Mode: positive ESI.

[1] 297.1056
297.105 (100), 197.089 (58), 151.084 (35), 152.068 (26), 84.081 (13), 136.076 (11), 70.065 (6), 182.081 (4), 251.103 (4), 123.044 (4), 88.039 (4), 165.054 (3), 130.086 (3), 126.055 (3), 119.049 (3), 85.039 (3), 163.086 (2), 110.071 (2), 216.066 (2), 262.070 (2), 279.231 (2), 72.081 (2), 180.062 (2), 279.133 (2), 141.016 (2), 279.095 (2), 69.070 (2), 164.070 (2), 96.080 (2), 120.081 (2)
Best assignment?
C11H18N2NaO6+; most likely C11H18N2O6 as [M+Na]+. No structure assigned. Class: Carboxylic acids and derivatives. tR 65 s.
Peak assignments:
  297.105 C11H18N2NaO6+ precursor
  197.089 C7H14N2NaO3+ (loss of C4H4O3)
  182.081 C9H12NO3+ (loss of C2H6NNaO3)
  165.054 C9H9O3+ (loss of C2H9N2NaO3)
  163.086 C9H11N2O+ (loss of C2H7NaO5)
  152.068 C6H11NNaO2+ (loss of C5H7NO4)
  151.084 C6H12N2NaO+ (loss of C5H6O5)
  136.076 C8H10NO+ (loss of C3H8NNaO5)
  130.086 C6H12NO2+ (loss of C5H6NNaO4)
  126.055 C6H8NO2+ (loss of C5H10NNaO4)
  123.044 C7H7O2+ (loss of C4H11N2NaO4)
  119.049 C8H7O+ (loss of C3H11N2NaO5)
  88.039 C3H6NO2+
  85.039 C3H5N2O+
  84.081 C5H10N+
  70.065 C4H8N+

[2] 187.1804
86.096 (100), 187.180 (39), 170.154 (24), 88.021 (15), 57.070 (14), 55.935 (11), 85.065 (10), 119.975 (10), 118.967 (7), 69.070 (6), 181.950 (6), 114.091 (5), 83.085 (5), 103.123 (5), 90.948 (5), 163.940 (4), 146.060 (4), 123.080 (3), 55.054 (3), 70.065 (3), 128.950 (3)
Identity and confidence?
C10H23N2O+; most likely C10H22N2O as [M+H]+. No structure assigned. tR 195 s.
Peak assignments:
  187.180 C10H23N2O+ precursor
  170.154 C10H20NO+ (loss of NH3)
  114.091 C6H12NO+ (loss of C4H11N)
  103.123 C5H15N2+ (loss of C5H8O)
  86.096 C5H12N+ (loss of C5H11NO)
  85.065 C5H9O+ (loss of C5H14N2)
  83.085 C6H11+ (loss of C4H12N2O)
  69.070 C5H9+ (loss of C5H14N2O)
  57.070 C4H9+ (loss of C6H14N2O)

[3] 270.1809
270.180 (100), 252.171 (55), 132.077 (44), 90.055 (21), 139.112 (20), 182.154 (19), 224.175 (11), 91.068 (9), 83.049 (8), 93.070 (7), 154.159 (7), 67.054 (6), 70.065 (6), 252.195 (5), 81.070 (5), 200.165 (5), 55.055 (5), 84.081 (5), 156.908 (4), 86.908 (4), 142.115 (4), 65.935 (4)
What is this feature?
Tentative composition C13H24N3O3+. Class: Carboxylic acids and derivatives. tR 248 s.
Peak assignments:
  270.180 C13H24N3O3+ precursor
  252.171 C13H22N3O2+ (loss of H2O)
  224.175 C12H22N3O+ (loss of CH2O2)
  182.154 C11H20NO+ (loss of C2H4N2O2)
  154.159 C10H20N+ (loss of C3H4N2O3)
  139.112 C9H15O+ (loss of C4H9N3O2)
  132.077 C4H10N3O2+ (loss of C9H14O)
  93.070 C7H9+ (loss of C6H15N3O3)
  90.055 C3H8NO2+ (loss of C10H16N2O)
  84.081 C5H10N+ (loss of C8H14N2O3)
  83.049 C5H7O+ (loss of C8H17N3O2)
  81.070 C6H9+ (loss of C7H15N3O3)
  70.065 C4H8N+
  67.054 C5H7+
  55.055 C4H7+

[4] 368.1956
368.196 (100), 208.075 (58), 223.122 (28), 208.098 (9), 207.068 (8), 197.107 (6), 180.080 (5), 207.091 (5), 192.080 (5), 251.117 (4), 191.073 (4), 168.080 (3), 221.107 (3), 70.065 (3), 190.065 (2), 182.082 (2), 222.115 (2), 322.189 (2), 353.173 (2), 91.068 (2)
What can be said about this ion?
Composition C21H26N3O3+; not identified further. tR 265 s.
Peak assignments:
  368.196 C21H26N3O3+ precursor
  251.117 C16H15N2O+ (loss of C5H11NO2)
  223.122 C15H15N2+ (loss of C6H11NO3)
  221.107 C15H13N2+ (loss of C6H13NO3)
  208.098 C14H12N2+•
  208.075 C14H10NO+ (loss of C7H16N2O2)
  207.091 C14H11N2+ (loss of C7H15NO3)
  207.068 C14H9NO+•
  197.107 C13H13N2+ (loss of C8H13NO3)
  192.080 C14H10N+ (loss of C7H16N2O3)
  190.065 C14H8N+ (loss of C7H18N2O3)
  180.080 C13H10N+ (loss of C8H16N2O3)
  168.080 C12H10N+
  70.065 C4H8N+

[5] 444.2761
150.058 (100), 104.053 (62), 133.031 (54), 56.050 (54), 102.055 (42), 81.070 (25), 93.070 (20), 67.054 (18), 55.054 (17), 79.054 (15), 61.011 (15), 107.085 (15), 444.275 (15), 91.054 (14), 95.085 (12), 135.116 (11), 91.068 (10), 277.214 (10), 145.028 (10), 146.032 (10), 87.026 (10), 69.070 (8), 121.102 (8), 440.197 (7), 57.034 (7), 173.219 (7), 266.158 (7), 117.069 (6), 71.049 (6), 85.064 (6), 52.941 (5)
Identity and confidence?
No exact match. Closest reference: FA 16:1 amide of methionine ([M+H]+ 386.2723), shifted by +58.0055 (+C2H2O2). That gives C23H41NO5S ([M+H]+). The scaffold is a hypothesis. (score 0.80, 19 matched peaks). tR 290 s.
Peak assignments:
  444.275 C23H42NO5S+ precursor
  150.058 C5H12NO2S+
  145.028 C9H5O2+
  135.116 C10H15+
  133.031 C5H9O2S+
  121.102 C9H13+
  107.085 C8H11+
  104.053 C4H10NS+
  102.055 C4H8NO2+
  95.085 C7H11+
  93.070 C7H9+
  91.054 C7H7+
  87.026 C4H7S+
  81.070 C6H9+
  79.054 C6H7+
  69.070 C5H9+
  67.054 C5H7+
  61.011 C2H5S+
  56.050 C3H6N+
  55.054 C4H7+

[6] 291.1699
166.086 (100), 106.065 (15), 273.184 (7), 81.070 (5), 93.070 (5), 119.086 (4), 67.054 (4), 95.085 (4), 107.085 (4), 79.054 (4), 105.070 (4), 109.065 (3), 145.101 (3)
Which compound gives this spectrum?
C16H23N2O3+ fits the precursor and fragments; [M+H]+ of C16H22N2O3. Structure not assigned. tR 302 s.
Peak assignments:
  166.086 C9H12NO2+ (loss of C7H11NO)
  119.086 C9H11+ (loss of C7H12N2O3)
  106.065 C7H8N+ (loss of C9H15NO3)
  93.070 C7H9+ (loss of C9H14N2O3)
  81.070 C6H9+
  67.054 C5H7+

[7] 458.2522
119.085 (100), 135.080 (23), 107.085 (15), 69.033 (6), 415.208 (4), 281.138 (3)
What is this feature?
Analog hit: Eplerenone | COC(=O)C1C=C2CC(=O)CCC2(C)C23OC2CC2(C)C(CCC24CCC(=O)O4)C13 | [M+NH4]+ | delta +26.0157 | +C2H2. Likely C26H32O6, observed as [M+NH4]+. Suggests C2H2 more (two carbons and a double bond). tR 392 s.
Peak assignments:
  281.138 C15H21O5+ (loss of C11H15NO)
  135.080 C9H11O+
  119.085 C9H11+
  107.085 C8H11+
  69.033 C4H5O+

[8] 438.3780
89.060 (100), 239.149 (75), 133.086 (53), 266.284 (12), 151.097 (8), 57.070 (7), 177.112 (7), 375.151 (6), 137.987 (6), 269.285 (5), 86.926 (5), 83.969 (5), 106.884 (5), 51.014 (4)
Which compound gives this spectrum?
C23H52NO6+; most likely C23H48O6 as [M+NH4]+. No structure assigned. Class: Organooxygen compounds. tR 503 s.
Candidates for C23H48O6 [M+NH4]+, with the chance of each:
  0.22 2-[2-[2-[2-(2-tridecoxyethoxy)ethoxy]ethoxy]ethoxy]ethanol, CCCCCCCCCCCCCOCCOCCOCCOCCOCCO
  0.05 CCCCCCCCCCCC(C)OCCOCCOCCOCCOCCO (in silico)
  0.73 none of these
Peak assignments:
  239.149 C10H23O6+ (loss of C13H29N)
  151.097 C6H15O4+
  57.070 C4H9+

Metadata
Sample origin: Mus musculus
Mass spectrometer: Q Exactive
Study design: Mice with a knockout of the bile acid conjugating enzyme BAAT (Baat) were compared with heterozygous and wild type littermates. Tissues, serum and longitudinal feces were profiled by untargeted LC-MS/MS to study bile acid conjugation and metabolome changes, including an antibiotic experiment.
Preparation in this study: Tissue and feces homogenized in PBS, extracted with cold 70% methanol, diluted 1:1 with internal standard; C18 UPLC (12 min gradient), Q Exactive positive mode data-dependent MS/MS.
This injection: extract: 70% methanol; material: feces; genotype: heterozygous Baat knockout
Study: BAAT knockout mouse metabolome
